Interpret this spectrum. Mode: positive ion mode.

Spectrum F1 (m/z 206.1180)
(206.1178, 100%) precursor
(86.0602, 4%) C4H8NO+ (loss of C8H8O)
(118.0865, 3%) C5H12NO2+ (loss of C7H4)
(147.0474, 3%)
(160.1124, 2%) C11H14N+ (loss of CH2O2)
(174.1127, 2%)
(160.0761, 2%) C10H10NO+ (loss of C2H6O)
(116.0528, 2%)
(188.1073, 2%) C12H14NO+ (loss of H2O)
(146.0599, 1%) C9H8NO+ (loss of C3H8O)
(156.1019, 1%) C8H14NO2+ (loss of C4H2)
(128.0704, 1%) C6H10NO2+ (loss of C6H6)
(188.0714, 1%)
(111.0445, 1%) C6H7O2+ (loss of C6H9N)
(112.0759, 1%) C6H10NO+ (loss of C6H6O)
(156.0656, 1%)
(88.0759, 1%) C4H10NO+ (loss of C8H6O)
(164.0707, 1%) C9H10NO2+ (loss of C3H6)
Interpretation: The ion is C12H16NO2+. Estimated probability 0.93. Elutes at 1.2 min.

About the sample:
Source given for the study: environmental samples
Acquired on: Q Exactive
Study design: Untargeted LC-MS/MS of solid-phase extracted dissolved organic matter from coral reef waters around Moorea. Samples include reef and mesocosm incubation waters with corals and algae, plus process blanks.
Setting: coral reef, Moorea
Material: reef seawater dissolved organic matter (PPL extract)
Extract: solid-phase extraction (PPL)
Study: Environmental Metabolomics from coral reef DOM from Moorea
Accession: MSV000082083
